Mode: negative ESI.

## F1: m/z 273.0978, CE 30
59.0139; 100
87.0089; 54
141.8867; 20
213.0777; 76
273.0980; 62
Ion formula C12H17O7-; adduct and structure open. Estimated probability 0.99. RT = 15.9 min.
Fragment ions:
59.0139 C2H3O2-
87.0089 C3H3O3-
213.0777 C10H13O5- (C2H4O2 lost)
273.0980 precursor

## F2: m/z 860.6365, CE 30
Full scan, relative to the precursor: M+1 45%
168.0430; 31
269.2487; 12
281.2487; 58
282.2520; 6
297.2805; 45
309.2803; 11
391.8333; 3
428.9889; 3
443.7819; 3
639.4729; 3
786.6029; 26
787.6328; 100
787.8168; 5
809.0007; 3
Lipid: PC 18:1_19:0 (C45H88NO8P, [M+CH3COO]-). Double-bond positions are not determined. RT = 15.9 min.
Fragment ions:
168.0430 C4H11NO4P-
269.2487 C17H33O2-
281.2487 C18H33O2-
297.2805 C19H37O2-
309.2803 C20H37O2-
786.6029 C44H85NO8P- (C3H6O2 lost)

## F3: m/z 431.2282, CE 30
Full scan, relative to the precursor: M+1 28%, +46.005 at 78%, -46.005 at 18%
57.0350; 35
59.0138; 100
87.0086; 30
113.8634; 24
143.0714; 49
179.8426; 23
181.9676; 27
Ion formula C21H35O9-; adduct and structure open. Estimated probability 0.96. RT = 15.9 min.
Fragment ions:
57.0350 C3H5O-
59.0138 C2H3O2-
87.0086 C3H3O3-
143.0714 C7H11O3-

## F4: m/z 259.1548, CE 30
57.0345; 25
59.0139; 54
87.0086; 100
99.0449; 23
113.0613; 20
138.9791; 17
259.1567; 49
Ion formula C13H23O5-; adduct and structure open. Estimated probability 1.00. RT = 15.9 min.
Fragment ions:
57.0345 C3H5O-
59.0139 C2H3O2-
87.0086 C3H3O3-
99.0449 C5H7O2-
113.0613 C6H9O2-
259.1567 precursor

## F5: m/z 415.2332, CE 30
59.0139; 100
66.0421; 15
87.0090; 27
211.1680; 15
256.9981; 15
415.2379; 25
Ion formula C21H35O8-; adduct and structure open. Estimated probability 0.90. RT = 15.9 min.
Fragment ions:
59.0139 C2H3O2-
87.0090 C3H3O3-
415.2379 precursor

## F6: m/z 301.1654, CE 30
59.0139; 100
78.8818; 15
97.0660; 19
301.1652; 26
Ion formula C15H25O6-; adduct and structure open. Estimated probability 0.94. RT = 15.9 min.
Fragment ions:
59.0139 C2H3O2-
97.0660 C6H9O-
301.1652 precursor

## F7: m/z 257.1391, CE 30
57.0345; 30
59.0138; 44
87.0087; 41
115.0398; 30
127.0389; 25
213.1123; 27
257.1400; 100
Ion formula C13H21O5-; adduct and structure open. Estimated probability 0.96. RT = 15.9 min.
Fragment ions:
57.0345 C3H5O-
59.0138 C2H3O2-
87.0087 C3H3O3-
115.0398 C5H7O3-
213.1123 C11H17O4- (C2H4O lost)
257.1400 precursor

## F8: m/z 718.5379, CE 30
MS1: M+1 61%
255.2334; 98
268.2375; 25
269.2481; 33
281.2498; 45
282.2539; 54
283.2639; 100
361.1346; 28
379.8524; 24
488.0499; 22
Lipid PC 31:0 (C39H78NO8P, [M-H]-); chains and positions are not fixed. Estimated probability 0.94. RT = 15.9 min.
Fragment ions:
255.2334 C16H31O2-
269.2481 C17H33O2-
283.2639 C18H35O2-

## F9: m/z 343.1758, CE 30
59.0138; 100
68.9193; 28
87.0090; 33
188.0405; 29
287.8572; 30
Ion formula C17H27O7-; adduct and structure open. Estimated probability 0.90. RT = 15.9 min.
Fragment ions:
59.0138 C2H3O2-
87.0090 C3H3O3-

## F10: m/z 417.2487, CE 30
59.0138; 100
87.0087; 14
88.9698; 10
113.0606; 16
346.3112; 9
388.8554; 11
Ion formula C21H37O8-; adduct and structure open. Estimated probability 0.95. RT = 15.9 min.
Fragment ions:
59.0138 C2H3O2-
87.0087 C3H3O3-
113.0606 C6H9O2-

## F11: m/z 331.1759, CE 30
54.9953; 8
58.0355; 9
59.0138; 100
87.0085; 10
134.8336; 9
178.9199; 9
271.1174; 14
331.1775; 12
Ion formula C16H27O7-; adduct and structure open. Estimated probability 0.98. RT = 15.9 min.
Fragment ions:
59.0138 C2H3O2-
87.0085 C3H3O3-
331.1775 precursor

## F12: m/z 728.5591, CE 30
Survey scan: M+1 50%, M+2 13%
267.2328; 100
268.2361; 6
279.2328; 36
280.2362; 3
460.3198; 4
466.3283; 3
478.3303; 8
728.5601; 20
C41H79NO7P-; most likely C41H80NO7P as [M-H]-. No structure assigned. Class: Glycerophospholipids. Estimated probability 0.99. RT = 15.9 min.
Fragment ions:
267.2328 C17H31O2-
279.2328 C18H31O2-
478.3303 C24H49NO6P-
728.5601 precursor

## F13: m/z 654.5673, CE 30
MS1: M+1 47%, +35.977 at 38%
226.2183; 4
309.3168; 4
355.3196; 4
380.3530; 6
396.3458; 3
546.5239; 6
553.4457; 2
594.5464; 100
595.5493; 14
Ion formula C39H76NO6-; adduct and structure open. Estimated probability 0.99. RT = 15.9 min.
Fragment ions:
226.2183 C14H28NO-
380.3530 C24H46NO2-
546.5239 C36H68NO2-
594.5464 C37H72NO4- (C2H4O2 lost)

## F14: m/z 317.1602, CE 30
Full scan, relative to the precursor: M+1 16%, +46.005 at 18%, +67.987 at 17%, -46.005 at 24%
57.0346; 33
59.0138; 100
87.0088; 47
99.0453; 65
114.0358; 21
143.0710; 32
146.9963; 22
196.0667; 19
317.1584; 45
Ion formula C15H25O7-; adduct and structure open. Estimated probability 0.92. RT = 15.9 min.
Fragment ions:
57.0346 C3H5O-
59.0138 C2H3O2-
87.0088 C3H3O3-
99.0453 C5H7O2-
143.0710 C7H11O3-
317.1584 precursor

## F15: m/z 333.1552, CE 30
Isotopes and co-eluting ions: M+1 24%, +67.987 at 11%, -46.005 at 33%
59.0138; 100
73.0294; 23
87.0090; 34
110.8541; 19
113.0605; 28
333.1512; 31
Ion formula C15H25O8-; adduct and structure open. Estimated probability 0.94. RT = 15.9 min.
Fragment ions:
59.0138 C2H3O2-
73.0294 C3H5O2-
87.0090 C3H3O3-
113.0605 C6H9O2-

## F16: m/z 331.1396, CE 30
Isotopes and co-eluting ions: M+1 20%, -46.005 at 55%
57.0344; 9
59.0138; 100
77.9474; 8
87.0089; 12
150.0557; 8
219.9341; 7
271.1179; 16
Ion formula C15H23O8-; adduct and structure open. Estimated probability 0.99. RT = 15.9 min.
Fragment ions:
57.0344 C3H5O-
59.0138 C2H3O2-
87.0089 C3H3O3-
271.1179 C13H19O6- (C2H4O2 lost)

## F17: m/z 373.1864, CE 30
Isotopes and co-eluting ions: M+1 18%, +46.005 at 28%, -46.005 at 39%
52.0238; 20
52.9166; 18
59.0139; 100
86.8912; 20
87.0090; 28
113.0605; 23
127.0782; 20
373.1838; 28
Ion formula C18H29O8-; adduct and structure open. Estimated probability 0.98. RT = 15.9 min.
Fragment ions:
59.0139 C2H3O2-
87.0090 C3H3O3-
113.0605 C6H9O2-
373.1838 precursor

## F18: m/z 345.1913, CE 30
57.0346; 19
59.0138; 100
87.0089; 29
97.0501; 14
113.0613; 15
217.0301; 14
Ion formula C17H29O7-; adduct and structure open. Estimated probability 0.98. RT = 15.9 min.
Fragment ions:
57.0346 C3H5O-
59.0138 C2H3O2-
87.0089 C3H3O3-
113.0613 C6H9O2-

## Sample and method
Sample origin: Caenorhabditis elegans
Instrument: Thermo Orbitrap ID-X Tribrid
This injection: time: day 1 adult; material: whole worms (day 1 adults); medium: NGM plates with OP50, 51 mM NaCl; method: negative mode lipidomics, C18; genotype: osm-8(dr170) ptr-23(dr180) double mutant; chromatography: Reversed phase; Thermo Accucore Vanquish C18+ UHPLC (100 x 2.1mm, 1.5um)
Study: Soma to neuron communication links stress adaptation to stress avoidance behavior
